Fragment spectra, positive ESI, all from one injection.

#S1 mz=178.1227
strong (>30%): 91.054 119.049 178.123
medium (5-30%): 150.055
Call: The ion is C11H16NO+. Retention time: 0.5 min.
Chance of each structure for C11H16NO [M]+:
[(E)-2-(4-hydroxyphenyl)ethenyl]-trimethylazanium, C[N+](C)(C)C=Cc1ccc(O)cc1, p=0.12
trimethyl(phenacyl)azanium, C[N+](C)(C)CC(=O)c1ccccc1, p=0.10
trimethyl-(4-methylbenzoyl)azanium, Cc1ccc(C(=O)[N+](C)(C)C)cc1, p=0.06
(2-formylphenyl)methyl-trimethylazanium, C[N+](C)(C)Cc1ccccc1C=O, p=0.05
not listed, p=0.67
Assigned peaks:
91.054 C7H7+ loss of C4H9NO
119.049 C8H7O+ loss of C3H9N
178.123 precursor

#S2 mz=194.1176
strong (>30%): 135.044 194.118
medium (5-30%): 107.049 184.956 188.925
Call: The ion is C11H16NO2+. Retention time: 0.6 min.
Assigned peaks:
107.049 C7H7O+ loss of C4H9NO
135.044 C8H7O2+ loss of C3H9N
194.118 precursor

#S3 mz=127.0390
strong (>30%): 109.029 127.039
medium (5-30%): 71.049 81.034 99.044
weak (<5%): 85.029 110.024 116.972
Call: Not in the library, but it fragments like patulin (O=C1C=C2C(=CCOC2O)O1) offset by -27.9949 = -CO. That gives C6H6O3 ([M+H]+). Treat the relationship as a lead only. Retention time: 0.7 min.
Assigned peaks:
71.049 C4H7O+ loss of C2O2
81.034 C5H5O+ loss of CH2O2
85.029 C4H5O2+ loss of C2H2O
99.044 C5H7O2+ loss of CO
109.029 C6H5O2+ loss of H2O
127.039 precursor

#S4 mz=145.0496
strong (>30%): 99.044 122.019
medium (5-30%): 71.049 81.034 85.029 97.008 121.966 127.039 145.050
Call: The ion is C6H9O4+. Retention time: 0.7 min.
Assigned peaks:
71.049 C4H7O+ loss of C2H2O3
81.034 C5H5O+ loss of CH2O2 + H2O
85.029 C4H5O2+ loss of C2H4O2
99.044 C5H7O2+ loss of CH2O2
127.039 C6H7O3+ loss of H2O
145.050 precursor

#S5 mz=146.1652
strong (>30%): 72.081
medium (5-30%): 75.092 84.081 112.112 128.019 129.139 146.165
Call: Level 2: spermidine | C7H19N3 | [M+H]+ | NCCCCNCCCN. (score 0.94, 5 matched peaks). Retention time: 0.9 min.
Assigned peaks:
72.081 C4H10N+ (piece *CCCCN)
75.092 C3H11N2+ loss of C4H9N
129.139 C7H17N2+ loss of NH3
146.165 precursor

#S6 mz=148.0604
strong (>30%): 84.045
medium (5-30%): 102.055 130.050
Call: Neutral formula C5H9NO4 ([M+H]+); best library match glutamic acid, SMILES NC(CCC(=O)O)C(=O)O. Retention time: 1.1 min.
Assigned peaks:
84.045 C4H6NO+ loss of CH2O2 + H2O
102.055 C4H8NO2+ loss of CH2O2
130.050 C5H8NO3+ loss of H2O

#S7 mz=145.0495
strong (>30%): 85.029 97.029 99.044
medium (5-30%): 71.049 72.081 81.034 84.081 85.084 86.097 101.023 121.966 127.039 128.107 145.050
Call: Precursor ion composition C6H9O4+; no structure assigned. Retention time: 1.2 min.
Assigned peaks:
71.049 C4H7O+ loss of C2H2O3
81.034 C5H5O+ loss of CH2O2 + H2O
85.029 C4H5O2+ loss of C2H4O2
97.029 C5H5O2+ loss of CH4O2
99.044 C5H7O2+ loss of CH2O2
101.023 C4H5O3+ loss of C2H4O
127.039 C6H7O3+ loss of H2O
145.050 precursor

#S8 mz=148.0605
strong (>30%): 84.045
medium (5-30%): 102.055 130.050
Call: [M+H]+ of glutamic acid (C5H9NO4); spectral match. NC(CCC(=O)O)C(=O)O. Retention time: 1.3 min.
Assigned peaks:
84.045 C4H6NO+ loss of CH2O2 + H2O
102.055 C4H8NO2+ loss of CH2O2
130.050 C5H8NO3+ loss of H2O

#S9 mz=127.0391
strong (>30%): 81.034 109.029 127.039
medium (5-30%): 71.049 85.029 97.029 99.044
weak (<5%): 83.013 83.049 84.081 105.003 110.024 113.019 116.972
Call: The ion is C6H7O3+. Retention time: 1.3 min.
Assigned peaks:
71.049 C4H7O+ loss of C2O2
81.034 C5H5O+ loss of CH2O2
83.013 C4H3O2+ loss of C2H4O
83.049 C5H7O+ loss of CO2
85.029 C4H5O2+ loss of C2H2O
97.029 C5H5O2+ loss of CH2O
99.044 C5H7O2+ loss of CO
109.029 C6H5O2+ loss of H2O
127.039 precursor

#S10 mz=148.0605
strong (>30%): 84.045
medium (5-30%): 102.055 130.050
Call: glutamic acid, NC(CCC(=O)O)C(=O)O; C5H9NO4, [M+H]+. No standard was run. Retention time: 1.4 min.
Chance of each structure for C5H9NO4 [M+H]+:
glutamic acid, NC(CCC(=O)O)C(=O)O, p=0.94
not listed, p=0.06
Assigned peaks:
84.045 C4H6NO+ loss of CH2O2 + H2O
102.055 C4H8NO2+ loss of CH2O2
130.050 C5H8NO3+ loss of H2O

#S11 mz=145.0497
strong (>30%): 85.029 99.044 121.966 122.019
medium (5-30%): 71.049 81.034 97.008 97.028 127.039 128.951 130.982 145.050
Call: The ion is C6H9O4+. Retention time: 1.5 min.
Assigned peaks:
71.049 C4H7O+ loss of C2H2O3
81.034 C5H5O+ loss of CH2O2 + H2O
85.029 C4H5O2+ loss of C2H4O2
97.028 C5H5O2+ loss of CH4O2
99.044 C5H7O2+ loss of CH2O2
127.039 C6H7O3+ loss of H2O
145.050 precursor

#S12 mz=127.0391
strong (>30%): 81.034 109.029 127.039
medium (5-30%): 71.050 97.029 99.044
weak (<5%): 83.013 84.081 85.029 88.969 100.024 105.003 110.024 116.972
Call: The ion is C6H7O3+. Retention time: 1.5 min.
Assigned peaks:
71.050 C4H7O+ loss of C2O2
81.034 C5H5O+ loss of CH2O2
83.013 C4H3O2+ loss of C2H4O
85.029 C4H5O2+ loss of C2H2O
97.029 C5H5O2+ loss of CH2O
99.044 C5H7O2+ loss of CO
109.029 C6H5O2+ loss of H2O
127.039 precursor

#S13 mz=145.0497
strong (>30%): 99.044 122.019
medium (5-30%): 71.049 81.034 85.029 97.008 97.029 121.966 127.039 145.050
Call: The ion is C6H9O4+. Retention time: 1.6 min.
Assigned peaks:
71.049 C4H7O+ loss of C2H2O3
81.034 C5H5O+ loss of CH2O2 + H2O
85.029 C4H5O2+ loss of C2H4O2
97.029 C5H5O2+ loss of CH4O2
99.044 C5H7O2+ loss of CH2O2
127.039 C6H7O3+ loss of H2O
145.050 precursor

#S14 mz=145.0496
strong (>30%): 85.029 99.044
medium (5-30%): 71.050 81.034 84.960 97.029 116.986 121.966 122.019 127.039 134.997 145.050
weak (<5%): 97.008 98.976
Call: The ion is C6H9O4+. Retention time: 1.8 min.
Assigned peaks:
71.050 C4H7O+ loss of C2H2O3
81.034 C5H5O+ loss of CH2O2 + H2O
85.029 C4H5O2+ loss of C2H4O2
97.029 C5H5O2+ loss of CH4O2
99.044 C5H7O2+ loss of CH2O2
127.039 C6H7O3+ loss of H2O
145.050 precursor

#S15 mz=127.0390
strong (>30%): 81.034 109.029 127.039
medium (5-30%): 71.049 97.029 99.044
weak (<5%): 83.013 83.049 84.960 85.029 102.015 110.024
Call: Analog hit: a known compound | Cc1cc(O)c(C)o1 | [M+H]+ | delta +13.9793 | +O -H2. So [M+H]+ of C6H6O3. Treat the relationship as a lead only. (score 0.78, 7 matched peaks) Co-elutes with S14, which gives this ion as a fragment: possibly formed in the source. Retention time: 1.8 min.
Assigned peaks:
71.049 C4H7O+ loss of C2O2
81.034 C5H5O+ loss of CH2O2
83.013 C4H3O2+ loss of C2H4O
85.029 C4H5O2+ loss of C2H2O
99.044 C5H7O2+ loss of CO
109.029 C6H5O2+ loss of H2O
127.039 precursor

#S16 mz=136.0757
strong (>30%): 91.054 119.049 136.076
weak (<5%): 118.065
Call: The ion is C8H10NO+. Possibly formed in the source. Retention time: 1.9 min.
Assigned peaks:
91.054 C7H7+ loss of CH3NO
118.065 C8H8N+ loss of H2O
119.049 C8H7O+ loss of NH3
136.076 precursor

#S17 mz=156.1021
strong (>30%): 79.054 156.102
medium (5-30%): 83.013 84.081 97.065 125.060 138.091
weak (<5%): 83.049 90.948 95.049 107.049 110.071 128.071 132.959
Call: The ion is C8H14NO2+. Retention time: 1.9 min.
Assigned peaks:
79.054 C6H7+ loss of C2H7NO2
83.013 C4H3O2+ loss of C4H11N
83.049 C5H7O+ loss of C3H7NO
84.081 C5H10N+ loss of C3H4O2
95.049 C6H7O+ loss of C2H7NO
97.065 C6H9O+ loss of C2H5NO
107.049 C7H7O+ loss of CH7NO
125.060 C7H9O2+ loss of CH5N
128.071 C6H10NO2+ loss of C2H4
138.091 C8H12NO+ loss of H2O
156.102 precursor

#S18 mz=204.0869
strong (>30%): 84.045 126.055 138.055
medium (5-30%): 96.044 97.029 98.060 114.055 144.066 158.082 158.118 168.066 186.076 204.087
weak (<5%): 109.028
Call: The ion is C8H14NO5+. Retention time: 1.9 min.
Assigned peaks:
84.045 C4H6NO+ loss of C4H8O4
96.044 C5H6NO+ loss of C3H8O4
97.029 C5H5O2+ loss of C3H9NO3
98.060 C5H8NO+ loss of C3H6O4
109.028 C6H5O2+ loss of C2H9NO3
114.055 C5H8NO2+ loss of C3H6O3
126.055 C6H8NO2+ loss of C2H6O3
138.055 C7H8NO2+ loss of CH6O3
144.066 C6H10NO3+ loss of C2H4O2
158.082 C7H12NO3+ loss of CH2O2
168.066 C8H10NO3+ loss of 2 H2O
186.076 C8H12NO4+ loss of H2O
204.087 precursor

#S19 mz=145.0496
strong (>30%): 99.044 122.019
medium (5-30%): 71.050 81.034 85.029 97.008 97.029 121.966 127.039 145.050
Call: The ion is C6H9O4+. Retention time: 1.9 min.
Assigned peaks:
71.050 C4H7O+ loss of C2H2O3
81.034 C5H5O+ loss of CH2O2 + H2O
85.029 C4H5O2+ loss of C2H4O2
97.029 C5H5O2+ loss of CH4O2
99.044 C5H7O2+ loss of CH2O2
127.039 C6H7O3+ loss of H2O
145.050 precursor

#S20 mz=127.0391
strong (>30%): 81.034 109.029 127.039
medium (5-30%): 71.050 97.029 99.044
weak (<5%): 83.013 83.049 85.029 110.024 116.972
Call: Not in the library, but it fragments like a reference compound (Cc1cc(O)c(C)o1) offset by +13.9793 = +O -H2. Formula C6H6O3, [M+H]+. The scaffold is a hypothesis. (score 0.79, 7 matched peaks) Possibly an in-source product of S19. Retention time: 1.9 min.
Assigned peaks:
71.050 C4H7O+ loss of C2O2
81.034 C5H5O+ loss of CH2O2
83.013 C4H3O2+ loss of C2H4O
85.029 C4H5O2+ loss of C2H2O
99.044 C5H7O2+ loss of CO
109.029 C6H5O2+ loss of H2O
127.039 precursor

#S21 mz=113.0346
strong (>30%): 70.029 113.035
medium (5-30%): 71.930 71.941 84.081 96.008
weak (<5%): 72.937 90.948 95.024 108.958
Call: Putatively Uracil (C4H4N2O2, [M+H]+): O=c1cc[nH]c(=O)[nH]1. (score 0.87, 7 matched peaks). Retention time: 2.0 min.
Assigned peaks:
70.029 C3H4NO+ loss of HNCO
95.024 C4H3N2O+ loss of H2O
96.008 C4H2NO2+ loss of NH3
113.035 precursor

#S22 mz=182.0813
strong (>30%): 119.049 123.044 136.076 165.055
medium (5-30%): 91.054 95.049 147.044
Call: Level 2: Tyrosine | C9H11NO3 | [M+H]+ | NC(Cc1ccc(O)cc1)C(=O)O. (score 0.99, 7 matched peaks). Retention time: 2.0 min.
Assigned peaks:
91.054 C7H7+ loss of C2H5NO3
95.049 C6H7O+ loss of C3H5NO2
119.049 C8H7O+ loss of CH5NO2
123.044 C7H7O2+ loss of C2H5NO
136.076 C8H10NO+ loss of CH2O2
147.044 C9H7O2+ loss of H2O + NH3
165.055 C9H9O3+ loss of NH3

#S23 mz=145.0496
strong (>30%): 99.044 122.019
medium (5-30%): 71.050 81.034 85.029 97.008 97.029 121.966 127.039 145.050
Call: The ion is C6H9O4+. Retention time: 2.1 min.
Assigned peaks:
71.050 C4H7O+ loss of C2H2O3
81.034 C5H5O+ loss of CH2O2 + H2O
85.029 C4H5O2+ loss of C2H4O2
97.029 C5H5O2+ loss of CH4O2
99.044 C5H7O2+ loss of CH2O2
127.039 C6H7O3+ loss of H2O
145.050 precursor

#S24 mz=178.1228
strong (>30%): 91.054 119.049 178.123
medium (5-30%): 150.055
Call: The ion is C11H16NO+. Retention time: 2.1 min.
Chance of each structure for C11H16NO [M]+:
[(E)-2-(4-hydroxyphenyl)ethenyl]-trimethylazanium, C[N+](C)(C)C=Cc1ccc(O)cc1, p=0.12
trimethyl(phenacyl)azanium, C[N+](C)(C)CC(=O)c1ccccc1, p=0.10
trimethyl-(4-methylbenzoyl)azanium, Cc1ccc(C(=O)[N+](C)(C)C)cc1, p=0.06
(2-formylphenyl)methyl-trimethylazanium, C[N+](C)(C)Cc1ccccc1C=O, p=0.05
not listed, p=0.67
Assigned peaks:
91.054 C7H7+ loss of C4H9NO
119.049 C8H7O+ loss of C3H9N
178.123 precursor

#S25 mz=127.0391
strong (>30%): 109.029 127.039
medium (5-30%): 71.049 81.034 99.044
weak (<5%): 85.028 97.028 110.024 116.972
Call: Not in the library, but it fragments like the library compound (Cc1cc(O)c(C)o1) offset by +13.9793 = +O -H2. That gives C6H6O3 ([M+H]+). The scaffold is a hypothesis. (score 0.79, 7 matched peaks) Co-elutes with S23, which gives this ion as a fragment: possibly formed in the source. Retention time: 2.1 min.
Assigned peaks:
71.049 C4H7O+ loss of C2O2
81.034 C5H5O+ loss of CH2O2
85.028 C4H5O2+ loss of C2H2O
99.044 C5H7O2+ loss of CO
109.029 C6H5O2+ loss of H2O
127.039 precursor

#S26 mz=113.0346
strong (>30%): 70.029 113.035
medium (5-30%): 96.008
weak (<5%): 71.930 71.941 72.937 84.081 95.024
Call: Neutral formula C4H4N2O2 ([M+H]+); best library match Uracil, SMILES [nH]1ccc(=O)[nH]c1=O. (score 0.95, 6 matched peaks). Retention time: 2.1 min.
Assigned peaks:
70.029 C3H4NO+ loss of HNCO
95.024 C4H3N2O+ loss of H2O
96.008 C4H2NO2+ loss of NH3
113.035 precursor

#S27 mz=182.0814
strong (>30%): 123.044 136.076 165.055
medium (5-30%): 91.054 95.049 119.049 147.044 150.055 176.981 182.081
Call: Tyrosine, C9H11NO3, [M+H]+, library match (level 2). SMILES NC(Cc1ccc(O)cc1)C(=O)O. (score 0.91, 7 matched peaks). Retention time: 2.1 min.
Assigned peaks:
91.054 C7H7+ loss of C2H5NO3
95.049 C6H7O+ loss of C3H5NO2
119.049 C8H7O+ loss of CH5NO2
123.044 C7H7O2+ loss of C2H5NO
136.076 C8H10NO+ loss of CH2O2
147.044 C9H7O2+ loss of H2O + NH3
165.055 C9H9O3+ loss of NH3
182.081 precursor

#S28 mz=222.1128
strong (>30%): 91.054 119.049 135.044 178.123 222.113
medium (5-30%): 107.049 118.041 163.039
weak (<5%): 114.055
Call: The ion is C12H16NO3+. Retention time: 2.2 min.
Assigned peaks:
91.054 C7H7+ loss of C5H9NO3
107.049 C7H7O+ loss of C5H9NO2
114.055 C5H8NO2+ loss of C7H8O
118.041 C8H6O+•
119.049 C8H7O+ loss of C4H9NO2
135.044 C8H7O2+ loss of C4H9NO
163.039 C9H7O3+ loss of C3H9N
178.123 C11H16NO+ loss of CO2
222.113 precursor

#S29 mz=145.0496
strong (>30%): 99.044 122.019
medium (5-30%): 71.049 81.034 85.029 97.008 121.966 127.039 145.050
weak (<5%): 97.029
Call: The ion is C6H9O4+. Retention time: 2.2 min.
Assigned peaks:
71.049 C4H7O+ loss of C2H2O3
81.034 C5H5O+ loss of CH2O2 + H2O
85.029 C4H5O2+ loss of C2H4O2
97.029 C5H5O2+ loss of CH4O2
99.044 C5H7O2+ loss of CH2O2
127.039 C6H7O3+ loss of H2O
145.050 precursor

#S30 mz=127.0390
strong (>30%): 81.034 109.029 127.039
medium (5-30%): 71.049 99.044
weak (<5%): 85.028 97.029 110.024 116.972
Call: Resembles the [M+H]+ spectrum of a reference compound (Cc1cc(O)c(C)o1, m/z 113.0597); the precursor differs by +O -H2. Ion C6H7O3+, neutral C6H6O3. The formula is firmer than the structure. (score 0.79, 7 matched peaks) Possibly an in-source product of S29. Retention time: 2.2 min.
Assigned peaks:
71.049 C4H7O+ loss of C2O2
81.034 C5H5O+ loss of CH2O2
85.028 C4H5O2+ loss of C2H2O
99.044 C5H7O2+ loss of CO
109.029 C6H5O2+ loss of H2O
127.039 precursor

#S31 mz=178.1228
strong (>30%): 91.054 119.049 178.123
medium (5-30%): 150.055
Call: The ion is C11H16NO+. Retention time: 2.2 min.
Chance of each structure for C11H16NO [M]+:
[(E)-2-(4-hydroxyphenyl)ethenyl]-trimethylazanium, C[N+](C)(C)C=Cc1ccc(O)cc1, p=0.12
trimethyl(phenacyl)azanium, C[N+](C)(C)CC(=O)c1ccccc1, p=0.10
trimethyl-(4-methylbenzoyl)azanium, Cc1ccc(C(=O)[N+](C)(C)C)cc1, p=0.06
(2-formylphenyl)methyl-trimethylazanium, C[N+](C)(C)Cc1ccccc1C=O, p=0.05
not listed, p=0.67
Assigned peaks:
91.054 C7H7+ loss of C4H9NO
119.049 C8H7O+ loss of C3H9N
178.123 precursor

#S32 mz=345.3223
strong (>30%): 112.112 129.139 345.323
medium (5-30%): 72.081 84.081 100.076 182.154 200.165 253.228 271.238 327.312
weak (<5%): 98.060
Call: Likely formula C18H40N4O2 ([M+H]+, ion C18H41N4O2+). Retention time: 2.3 min.
Chance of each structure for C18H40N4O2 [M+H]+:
CCCCCC(O)CC(=O)NCCCNCCCCNCCCN (in silico), p=0.20
not listed, p=0.80
Assigned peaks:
72.081 C4H10N+
84.081 C5H10N+
98.060 C5H8NO+
100.076 C5H10NO+
112.112 C7H14N+
129.139 C7H17N2+
182.154 C11H20NO+ loss of C7H21N3O
200.165 C11H22NO2+ loss of C7H19N3
253.228 C15H29N2O+ loss of C3H12N2O
271.238 C15H31N2O2+ loss of C3H10N2
327.312 C18H39N4O+ loss of H2O
345.323 precursor

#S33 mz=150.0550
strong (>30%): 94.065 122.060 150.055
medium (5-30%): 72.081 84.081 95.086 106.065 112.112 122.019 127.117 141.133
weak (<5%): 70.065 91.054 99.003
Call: The ion is C8H8NO2+. Retention time: 2.3 min.
Chance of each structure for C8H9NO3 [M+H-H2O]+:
Pyridoxal, Cc1ncc(CO)c(C=O)c1O, p=0.08
2-(4-aminophenyl)-2-hydroxyacetic acid, Nc1ccc(C(O)C(=O)O)cc1, p=0.06
not listed, p=0.86
Assigned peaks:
91.054 C7H7+ loss of CHNO2
94.065 C6H8N+ loss of C2O2
106.065 C7H8N+ loss of CO2
122.060 C7H8NO+ loss of CO
150.055 precursor

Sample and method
Species: Solanum lycopersicum
Mass spectrometer: Q Exactive
Study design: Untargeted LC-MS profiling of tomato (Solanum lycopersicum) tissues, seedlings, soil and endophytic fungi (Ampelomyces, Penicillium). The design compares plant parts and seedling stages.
Run details: material: Seedling; method: Scherzo column, positive ESI, Q Exactive; extract: methanol-water (1:1); time: 24h
Title: Tomato Endophyte Positive Mode
Tags: Tomato, Endophyte
